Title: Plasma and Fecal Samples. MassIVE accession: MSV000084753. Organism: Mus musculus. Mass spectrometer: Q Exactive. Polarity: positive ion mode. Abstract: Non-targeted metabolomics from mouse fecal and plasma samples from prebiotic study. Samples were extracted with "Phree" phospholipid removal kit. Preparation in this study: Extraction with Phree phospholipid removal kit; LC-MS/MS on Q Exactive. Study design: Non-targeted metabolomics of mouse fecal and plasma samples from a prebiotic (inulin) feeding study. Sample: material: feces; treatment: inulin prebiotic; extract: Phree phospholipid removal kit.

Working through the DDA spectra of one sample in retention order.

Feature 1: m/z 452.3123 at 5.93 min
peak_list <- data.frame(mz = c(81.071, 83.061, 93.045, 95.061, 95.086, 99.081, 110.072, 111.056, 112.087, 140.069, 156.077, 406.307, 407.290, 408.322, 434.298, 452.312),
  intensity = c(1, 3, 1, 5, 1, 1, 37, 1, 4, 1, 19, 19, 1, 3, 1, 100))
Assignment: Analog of FA 14:1 amide of histidine; mass difference +88.0524, +C4H8O2. Ion C24H42N3O5+, neutral C24H41N3O5. The scaffold is a hypothesis.
Peaks:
  83.061 C4H7N2+
  93.045 C5H5N2+
  95.061 C5H7N2+
  95.086 C7H11+
  110.072 C5H8N3+
  156.077 C6H10N3O2+
  406.307 C23H40N3O3+ loss of CH2O2
  452.312 precursor

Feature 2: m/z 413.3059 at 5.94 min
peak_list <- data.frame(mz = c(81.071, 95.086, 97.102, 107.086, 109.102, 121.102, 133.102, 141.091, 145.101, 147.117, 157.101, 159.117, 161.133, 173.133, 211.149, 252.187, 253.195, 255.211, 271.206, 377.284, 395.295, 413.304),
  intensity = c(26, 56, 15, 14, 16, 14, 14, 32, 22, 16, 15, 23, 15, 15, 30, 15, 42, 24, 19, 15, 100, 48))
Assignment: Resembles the [M+H-H2O]+ spectrum of 9-acetyl-17-hydroxy-10,14-dimethyl-20-oxahexacyclo[11.9.0.0<2,10>.0<4,9>.0<14, 19>.0<19,21>]docosane (CC(=O)C12CCCCC1CC1C3CC4OC45CC(O)CCC5(C)C3CCC12C, m/z 369.2788); the precursor differs by +C2H4O. That gives C27H41O3+. The link is tentative.
Peaks:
  81.071 C6H9+
  95.086 C7H11+
  107.086 C8H11+
  109.102 C8H13+
  121.102 C9H13+
  133.102 C10H13+
  145.101 C11H13+
  147.117 C11H15+
  157.101 C12H13+
  159.117 C12H15+
  161.133 C12H17+
  173.133 C13H17+
  211.149 C16H19+
  271.206 C19H27O+
  377.284 C27H37O+ loss of 2 H2O
  395.295 C27H39O2+ loss of H2O
  413.304 precursor

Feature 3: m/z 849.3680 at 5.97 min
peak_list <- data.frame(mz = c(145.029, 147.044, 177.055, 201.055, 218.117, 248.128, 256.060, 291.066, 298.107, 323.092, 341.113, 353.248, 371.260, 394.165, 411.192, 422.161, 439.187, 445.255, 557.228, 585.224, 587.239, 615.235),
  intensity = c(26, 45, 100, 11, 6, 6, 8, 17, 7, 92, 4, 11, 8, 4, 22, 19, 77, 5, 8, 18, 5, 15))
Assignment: Unassigned.

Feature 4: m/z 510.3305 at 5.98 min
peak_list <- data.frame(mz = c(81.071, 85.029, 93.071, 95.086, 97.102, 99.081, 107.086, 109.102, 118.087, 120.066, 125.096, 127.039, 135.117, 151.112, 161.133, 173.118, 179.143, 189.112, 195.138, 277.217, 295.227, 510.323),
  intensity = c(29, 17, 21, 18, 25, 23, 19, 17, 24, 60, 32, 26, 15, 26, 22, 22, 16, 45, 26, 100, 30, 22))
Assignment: The ion is C24H48NO10+.
Peaks:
  81.071 C6H9+
  85.029 C4H5O2+
  93.071 C7H9+
  95.086 C7H11+
  97.102 C7H13+
  99.081 C6H11O+
  107.086 C8H11+
  109.102 C8H13+
  125.096 C8H13O+
  127.039 C6H7O3+
  135.117 C10H15+
  151.112 C10H15O+
  161.133 C12H17+
  173.118 C9H17O3+
  179.143 C12H19O+
  189.112 C9H17O4+
  195.138 C12H19O2+
  277.217 C18H29O2+
  510.323 precursor

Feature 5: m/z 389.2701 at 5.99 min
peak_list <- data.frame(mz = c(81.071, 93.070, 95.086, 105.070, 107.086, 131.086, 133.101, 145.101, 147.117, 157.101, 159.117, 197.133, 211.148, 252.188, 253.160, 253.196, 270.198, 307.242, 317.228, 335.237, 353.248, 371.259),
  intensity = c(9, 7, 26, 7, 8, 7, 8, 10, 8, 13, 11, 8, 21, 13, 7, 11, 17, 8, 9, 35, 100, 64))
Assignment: The ion is C24H37O4+. Likely class: Steroids and steroid derivatives.
Peaks:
  81.071 C6H9+
  93.070 C7H9+
  95.086 C7H11+
  105.070 C8H9+
  107.086 C8H11+
  131.086 C10H11+
  133.101 C10H13+
  145.101 C11H13+
  147.117 C11H15+
  157.101 C12H13+
  159.117 C12H15+
  197.133 C15H17+
  211.148 C16H19+
  252.188 C19H24+•
  253.196 C19H25+
  270.198 C19H26O+•
  307.242 C23H31+ loss of CH6O4
  317.228 C24H29+ loss of H8O4
  335.237 C24H31O+ loss of 3 H2O
  353.248 C24H33O2+ loss of 2 H2O
  371.259 C24H35O3+ loss of H2O

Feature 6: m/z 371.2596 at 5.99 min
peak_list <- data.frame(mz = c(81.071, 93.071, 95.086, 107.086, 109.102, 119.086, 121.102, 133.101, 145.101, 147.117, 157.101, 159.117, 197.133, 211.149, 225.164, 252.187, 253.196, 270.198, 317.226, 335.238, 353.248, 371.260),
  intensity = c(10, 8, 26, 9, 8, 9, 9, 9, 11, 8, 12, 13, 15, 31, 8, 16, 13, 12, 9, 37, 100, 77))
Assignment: The ion is C24H35O3+.
Peaks:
  81.071 C6H9+
  93.071 C7H9+
  95.086 C7H11+
  107.086 C8H11+
  109.102 C8H13+
  119.086 C9H11+
  121.102 C9H13+
  133.101 C10H13+
  145.101 C11H13+
  147.117 C11H15+
  157.101 C12H13+
  159.117 C12H15+
  197.133 C15H17+
  211.149 C16H19+
  225.164 C17H21+
  252.187 C19H24+•
  253.196 C19H25+
  270.198 C19H26O+•
  317.226 C24H29+ loss of 3 H2O
  335.238 C24H31O+ loss of 2 H2O
  353.248 C24H33O2+ loss of H2O
  371.260 precursor

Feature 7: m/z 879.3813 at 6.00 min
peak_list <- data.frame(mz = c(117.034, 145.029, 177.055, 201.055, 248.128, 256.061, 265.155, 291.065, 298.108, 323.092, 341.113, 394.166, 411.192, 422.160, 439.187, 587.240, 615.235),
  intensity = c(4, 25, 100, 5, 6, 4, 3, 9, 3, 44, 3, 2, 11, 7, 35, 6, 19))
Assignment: Unassigned.

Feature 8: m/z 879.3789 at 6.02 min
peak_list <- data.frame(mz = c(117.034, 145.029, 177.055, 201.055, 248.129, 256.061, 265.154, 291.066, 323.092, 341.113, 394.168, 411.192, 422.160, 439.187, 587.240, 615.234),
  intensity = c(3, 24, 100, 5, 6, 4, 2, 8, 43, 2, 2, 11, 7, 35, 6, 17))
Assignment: Unassigned.

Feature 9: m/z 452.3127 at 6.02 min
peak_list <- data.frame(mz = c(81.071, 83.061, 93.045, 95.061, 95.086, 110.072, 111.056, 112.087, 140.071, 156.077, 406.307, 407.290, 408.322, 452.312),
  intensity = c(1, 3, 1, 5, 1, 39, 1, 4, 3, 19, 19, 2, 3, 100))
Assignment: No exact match. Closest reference: FA 14:1 amide of histidine ([M+H]+ 364.2595), shifted by +88.0524 (+C4H8O2). So [M+H]+ of C24H41N3O5. The scaffold is a hypothesis.
Peaks:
  83.061 C4H7N2+
  93.045 C5H5N2+
  95.061 C5H7N2+
  95.086 C7H11+
  110.072 C5H8N3+
  156.077 C6H10N3O2+
  406.307 C23H40N3O3+ loss of CH2O2
  452.312 precursor

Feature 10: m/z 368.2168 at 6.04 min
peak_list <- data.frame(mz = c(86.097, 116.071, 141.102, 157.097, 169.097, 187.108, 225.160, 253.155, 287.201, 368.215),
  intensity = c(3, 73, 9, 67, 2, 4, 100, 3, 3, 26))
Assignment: Unassigned.

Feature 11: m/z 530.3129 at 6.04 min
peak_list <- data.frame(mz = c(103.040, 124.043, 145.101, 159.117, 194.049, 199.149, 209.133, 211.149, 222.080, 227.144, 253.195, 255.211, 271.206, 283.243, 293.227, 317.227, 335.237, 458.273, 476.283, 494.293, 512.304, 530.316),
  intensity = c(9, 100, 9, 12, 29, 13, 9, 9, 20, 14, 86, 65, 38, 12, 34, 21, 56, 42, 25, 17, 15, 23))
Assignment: C27H48NO7S+; most likely C27H47NO7S as [M+H]+. No structure assigned. Likely class: Steroids and steroid derivatives.
Peaks:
  103.040 C4H7O3+
  124.043 C3H10NO2S+
  145.101 C11H13+
  159.117 C12H15+
  194.049 C6H12NO4S+
  199.149 C15H19+
  209.133 C16H17+
  211.149 C16H19+
  222.080 C8H16NO4S+
  227.144 C16H19O+
  253.195 C19H25+
  255.211 C19H27+
  271.206 C19H27O+
  283.243 C21H31+
  317.227 C24H29+
  335.237 C24H31O+
  458.273 C27H40NO3S+ loss of H8O4
  476.283 C27H42NO4S+ loss of 3 H2O
  494.293 C27H44NO5S+ loss of 2 H2O
  512.304 C27H46NO6S+ loss of H2O
  530.316 precursor

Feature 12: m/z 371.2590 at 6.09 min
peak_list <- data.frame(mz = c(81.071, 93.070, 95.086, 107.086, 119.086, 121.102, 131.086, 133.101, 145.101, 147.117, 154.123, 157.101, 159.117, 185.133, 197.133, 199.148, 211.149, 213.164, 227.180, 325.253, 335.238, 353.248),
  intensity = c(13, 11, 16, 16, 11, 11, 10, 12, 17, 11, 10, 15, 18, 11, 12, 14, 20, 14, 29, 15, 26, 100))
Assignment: No annotation.

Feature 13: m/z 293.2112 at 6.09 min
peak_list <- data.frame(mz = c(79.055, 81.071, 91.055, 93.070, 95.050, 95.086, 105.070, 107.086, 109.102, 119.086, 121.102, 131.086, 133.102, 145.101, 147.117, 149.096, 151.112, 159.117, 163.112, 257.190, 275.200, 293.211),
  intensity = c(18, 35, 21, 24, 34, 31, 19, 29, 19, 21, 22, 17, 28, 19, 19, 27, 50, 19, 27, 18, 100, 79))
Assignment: The ion is C18H29O3+.
Peaks:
  79.055 C6H7+
  81.071 C6H9+
  91.055 C7H7+
  93.070 C7H9+
  95.050 C6H7O+
  95.086 C7H11+
  105.070 C8H9+
  107.086 C8H11+
  109.102 C8H13+
  119.086 C9H11+
  121.102 C9H13+
  131.086 C10H11+
  133.102 C10H13+
  145.101 C11H13+
  147.117 C11H15+
  149.096 C10H13O+
  151.112 C10H15O+
  159.117 C12H15+
  163.112 C11H15O+
  257.190 C18H25O+ loss of 2 H2O
  275.200 C18H27O2+ loss of H2O
  293.211 precursor

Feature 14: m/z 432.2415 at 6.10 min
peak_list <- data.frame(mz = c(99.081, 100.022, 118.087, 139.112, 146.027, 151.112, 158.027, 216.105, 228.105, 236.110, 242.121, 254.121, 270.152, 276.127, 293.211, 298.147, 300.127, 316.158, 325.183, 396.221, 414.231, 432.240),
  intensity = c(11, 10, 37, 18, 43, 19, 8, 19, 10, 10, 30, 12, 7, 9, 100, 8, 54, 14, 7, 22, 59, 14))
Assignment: C21H38NO6S+; most likely C21H37NO6S as [M+H]+. No structure assigned.
Peaks:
  99.081 C6H11O+
  100.022 C4H6NS+
  118.087 C5H12NO2+
  139.112 C9H15O+
  146.027 C5H8NO2S+
  151.112 C10H15O+
  158.027 C6H8NO2S+
  216.105 C10H18NO2S+
  228.105 C11H18NO2S+
  236.110 C13H18NOS+
  242.121 C12H20NO2S+
  254.121 C13H20NO2S+
  270.152 C14H24NO2S+
  276.127 C12H22NO4S+
  293.211 C18H29O3+
  298.147 C15H24NO3S+
  300.127 C14H22NO4S+
  316.158 C15H26NO4S+
  325.183 C18H29O3S+
  396.221 C21H34NO4S+ loss of 2 H2O
  414.231 C21H36NO5S+ loss of H2O
  432.240 precursor

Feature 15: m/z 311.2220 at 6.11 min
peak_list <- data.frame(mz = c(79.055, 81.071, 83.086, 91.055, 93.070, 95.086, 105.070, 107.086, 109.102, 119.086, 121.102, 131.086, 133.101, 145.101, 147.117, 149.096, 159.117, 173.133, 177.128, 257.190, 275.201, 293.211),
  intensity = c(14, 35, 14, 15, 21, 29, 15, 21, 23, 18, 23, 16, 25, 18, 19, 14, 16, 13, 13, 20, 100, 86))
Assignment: The ion is C18H31O4+. Likely class: Fatty Acyls.
Peaks:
  79.055 C6H7+
  81.071 C6H9+
  83.086 C6H11+
  91.055 C7H7+
  93.070 C7H9+
  95.086 C7H11+
  105.070 C8H9+
  107.086 C8H11+
  109.102 C8H13+
  119.086 C9H11+
  121.102 C9H13+
  131.086 C10H11+
  133.101 C10H13+
  145.101 C11H13+
  147.117 C11H15+
  149.096 C10H13O+
  159.117 C12H15+
  177.128 C12H17O+
  257.190 C18H25O+ loss of 3 H2O
  275.201 C18H27O2+ loss of 2 H2O
  293.211 C18H29O3+ loss of H2O

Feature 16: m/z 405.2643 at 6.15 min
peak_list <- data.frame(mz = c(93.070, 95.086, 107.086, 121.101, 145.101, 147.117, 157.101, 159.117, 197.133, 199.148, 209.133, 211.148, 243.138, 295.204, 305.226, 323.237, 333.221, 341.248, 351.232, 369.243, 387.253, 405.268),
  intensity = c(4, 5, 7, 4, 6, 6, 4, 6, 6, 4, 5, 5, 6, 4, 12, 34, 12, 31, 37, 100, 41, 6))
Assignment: The ion is C24H37O5+. Likely class: Steroids and steroid derivatives.
Peaks:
  93.070 C7H9+
  95.086 C7H11+
  107.086 C8H11+
  121.101 C9H13+
  145.101 C11H13+
  147.117 C11H15+
  157.101 C12H13+
  159.117 C12H15+
  197.133 C15H17+
  209.133 C16H17+
  211.148 C16H19+
  243.138 C16H19O2+
  305.226 C23H29+
  323.237 C23H31O+ loss of CH6O4
  333.221 C24H29O+ loss of H8O4
  341.248 C23H33O2+ loss of CH2O2 + H2O
  351.232 C24H31O2+ loss of 3 H2O
  369.243 C24H33O3+ loss of 2 H2O
  387.253 C24H35O4+ loss of H2O
  405.268 precursor

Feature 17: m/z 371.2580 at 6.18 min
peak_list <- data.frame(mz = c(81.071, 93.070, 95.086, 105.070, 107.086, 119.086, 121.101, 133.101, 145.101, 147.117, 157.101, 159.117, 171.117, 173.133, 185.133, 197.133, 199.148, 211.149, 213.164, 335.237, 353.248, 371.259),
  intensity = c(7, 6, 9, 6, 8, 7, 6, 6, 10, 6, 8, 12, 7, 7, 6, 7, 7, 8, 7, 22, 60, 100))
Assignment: The ion is C24H35O3+. Likely class: Steroids and steroid derivatives.
Peaks:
  81.071 C6H9+
  93.070 C7H9+
  95.086 C7H11+
  105.070 C8H9+
  107.086 C8H11+
  119.086 C9H11+
  121.101 C9H13+
  133.101 C10H13+
  145.101 C11H13+
  147.117 C11H15+
  157.101 C12H13+
  159.117 C12H15+
  171.117 C13H15+
  173.133 C13H17+
  185.133 C14H17+
  197.133 C15H17+
  199.148 C15H19+
  211.149 C16H19+
  213.164 C16H21+
  335.237 C24H31O+ loss of 2 H2O
  353.248 C24H33O2+ loss of H2O
  371.259 precursor

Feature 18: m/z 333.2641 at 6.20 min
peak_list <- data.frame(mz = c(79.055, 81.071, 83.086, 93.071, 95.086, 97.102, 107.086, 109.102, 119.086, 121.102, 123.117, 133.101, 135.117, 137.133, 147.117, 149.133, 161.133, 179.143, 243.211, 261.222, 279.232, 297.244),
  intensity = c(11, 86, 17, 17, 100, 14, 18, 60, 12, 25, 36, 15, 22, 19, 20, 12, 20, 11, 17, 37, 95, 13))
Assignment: C18H37O5+; most likely C18H36O5 as [M+H]+. No structure assigned.
Peaks:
  79.055 C6H7+
  81.071 C6H9+
  83.086 C6H11+
  93.071 C7H9+
  95.086 C7H11+
  97.102 C7H13+
  107.086 C8H11+
  109.102 C8H13+
  119.086 C9H11+
  121.102 C9H13+
  123.117 C9H15+
  133.101 C10H13+
  135.117 C10H15+
  137.133 C10H17+
  147.117 C11H15+
  149.133 C11H17+
  161.133 C12H17+
  179.143 C12H19O+
  243.211 C18H27+ loss of H10O5
  261.222 C18H29O+ loss of H8O4
  279.232 C18H31O2+ loss of 3 H2O
  297.244 C18H33O3+ loss of 2 H2O

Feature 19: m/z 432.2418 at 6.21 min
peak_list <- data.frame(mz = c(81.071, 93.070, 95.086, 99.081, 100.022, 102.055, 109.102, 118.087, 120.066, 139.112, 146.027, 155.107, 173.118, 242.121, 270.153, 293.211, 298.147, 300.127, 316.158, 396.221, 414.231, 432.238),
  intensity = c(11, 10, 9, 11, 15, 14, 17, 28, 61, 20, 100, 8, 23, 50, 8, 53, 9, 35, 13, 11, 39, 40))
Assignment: Ion formula probably C21H38NO6S+.
Peaks:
  81.071 C6H9+
  93.070 C7H9+
  95.086 C7H11+
  99.081 C6H11O+
  100.022 C4H6NS+
  102.055 C4H8NO2+
  109.102 C8H13+
  118.087 C5H12NO2+
  120.066 C4H10NO3+
  139.112 C9H15O+
  146.027 C5H8NO2S+
  155.107 C9H15O2+
  173.118 C9H17O3+
  242.121 C12H20NO2S+
  270.153 C14H24NO2S+
  293.211 C18H29O3+
  298.147 C15H24NO3S+
  300.127 C14H22NO4S+
  316.158 C15H26NO4S+
  396.221 C21H34NO4S+ loss of 2 H2O
  414.231 C21H36NO5S+ loss of H2O
  432.238 precursor

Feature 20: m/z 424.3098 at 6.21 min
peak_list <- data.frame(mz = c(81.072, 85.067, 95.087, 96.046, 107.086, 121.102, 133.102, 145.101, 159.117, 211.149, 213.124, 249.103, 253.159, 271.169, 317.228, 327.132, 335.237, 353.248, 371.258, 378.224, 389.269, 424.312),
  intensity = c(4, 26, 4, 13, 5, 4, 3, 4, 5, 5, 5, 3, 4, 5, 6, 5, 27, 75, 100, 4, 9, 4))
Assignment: Not annotated.

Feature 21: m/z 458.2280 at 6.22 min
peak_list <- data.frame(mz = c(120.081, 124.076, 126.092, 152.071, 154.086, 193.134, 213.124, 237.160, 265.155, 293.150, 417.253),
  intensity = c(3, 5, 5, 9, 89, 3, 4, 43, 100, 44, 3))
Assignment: Unknown.

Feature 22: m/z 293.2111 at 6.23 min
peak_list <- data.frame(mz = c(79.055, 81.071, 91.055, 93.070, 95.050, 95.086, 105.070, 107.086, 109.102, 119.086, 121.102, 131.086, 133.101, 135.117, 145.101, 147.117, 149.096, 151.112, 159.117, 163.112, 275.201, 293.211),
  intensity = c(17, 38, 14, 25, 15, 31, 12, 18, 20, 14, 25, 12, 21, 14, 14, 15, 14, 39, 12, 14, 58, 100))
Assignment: The ion is C18H29O3+.
Peaks:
  79.055 C6H7+
  81.071 C6H9+
  91.055 C7H7+
  93.070 C7H9+
  95.050 C6H7O+
  95.086 C7H11+
  105.070 C8H9+
  107.086 C8H11+
  109.102 C8H13+
  119.086 C9H11+
  121.102 C9H13+
  131.086 C10H11+
  133.101 C10H13+
  135.117 C10H15+
  145.101 C11H13+
  147.117 C11H15+
  149.096 C10H13O+
  151.112 C10H15O+
  159.117 C12H15+
  163.112 C11H15O+
  275.201 C18H27O2+ loss of H2O
  293.211 precursor

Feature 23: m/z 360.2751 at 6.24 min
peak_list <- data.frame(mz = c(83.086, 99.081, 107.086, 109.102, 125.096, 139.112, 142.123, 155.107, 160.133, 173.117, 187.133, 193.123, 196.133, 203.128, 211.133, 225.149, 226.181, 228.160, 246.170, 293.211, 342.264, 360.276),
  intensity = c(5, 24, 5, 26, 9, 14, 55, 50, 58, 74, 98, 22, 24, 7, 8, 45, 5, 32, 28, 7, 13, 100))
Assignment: C19H38NO5+; most likely C19H37NO5 as [M+H]+. No structure assigned. Likely class: Fatty Acyls.
Peaks:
  83.086 C6H11+
  99.081 C6H11O+
  107.086 C8H11+
  109.102 C8H13+
  125.096 C8H13O+
  139.112 C9H15O+
  142.123 C8H16NO+
  155.107 C9H15O2+
  160.133 C8H18NO2+
  173.117 C9H17O3+
  187.133 C10H19O3+
  193.123 C12H17O2+
  196.133 C11H18NO2+
  203.128 C10H19O4+
  226.181 C13H24NO2+
  228.160 C12H22NO3+
  246.170 C12H24NO4+
  293.211 C18H29O3+ loss of CH9NO2
  342.264 C19H36NO4+ loss of H2O
  360.276 precursor

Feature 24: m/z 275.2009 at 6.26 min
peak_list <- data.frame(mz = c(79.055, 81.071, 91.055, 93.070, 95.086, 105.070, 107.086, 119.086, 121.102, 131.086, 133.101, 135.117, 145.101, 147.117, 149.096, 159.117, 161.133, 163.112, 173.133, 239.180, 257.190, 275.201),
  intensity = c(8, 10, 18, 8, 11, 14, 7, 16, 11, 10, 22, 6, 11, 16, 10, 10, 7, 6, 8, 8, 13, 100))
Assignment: The ion is C18H27O2+. Likely class: Fatty Acyls. May be an in-source fragment.
Peaks:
  79.055 C6H7+
  81.071 C6H9+
  91.055 C7H7+
  93.070 C7H9+
  95.086 C7H11+
  105.070 C8H9+
  107.086 C8H11+
  119.086 C9H11+
  121.102 C9H13+
  131.086 C10H11+
  133.101 C10H13+
  135.117 C10H15+
  145.101 C11H13+
  147.117 C11H15+
  149.096 C10H13O+
  159.117 C12H15+
  161.133 C12H17+
  163.112 C11H15O+
  173.133 C13H17+
  239.180 C18H23+ loss of 2 H2O
  257.190 C18H25O+ loss of H2O
  275.201 precursor

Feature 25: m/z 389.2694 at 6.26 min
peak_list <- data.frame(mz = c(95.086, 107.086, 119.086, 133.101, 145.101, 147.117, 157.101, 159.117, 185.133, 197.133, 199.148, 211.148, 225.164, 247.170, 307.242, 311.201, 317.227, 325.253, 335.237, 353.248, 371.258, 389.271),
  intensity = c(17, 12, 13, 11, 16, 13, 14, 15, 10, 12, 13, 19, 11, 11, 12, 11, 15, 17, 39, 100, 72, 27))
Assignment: The ion is C24H37O4+. Likely class: Steroids and steroid derivatives.
Peaks:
  95.086 C7H11+
  107.086 C8H11+
  119.086 C9H11+
  133.101 C10H13+
  145.101 C11H13+
  147.117 C11H15+
  157.101 C12H13+
  159.117 C12H15+
  185.133 C14H17+
  197.133 C15H17+
  199.148 C15H19+
  211.148 C16H19+
  225.164 C17H21+
  247.170 C16H23O2+
  307.242 C23H31+ loss of CH6O4
  311.201 C21H27O2+ loss of C3H10O2
  317.227 C24H29+ loss of H8O4
  325.253 C23H33O+ loss of CH2O2 + H2O
  335.237 C24H31O+ loss of 3 H2O
  353.248 C24H33O2+ loss of 2 H2O
  371.258 C24H35O3+ loss of H2O
  389.271 precursor
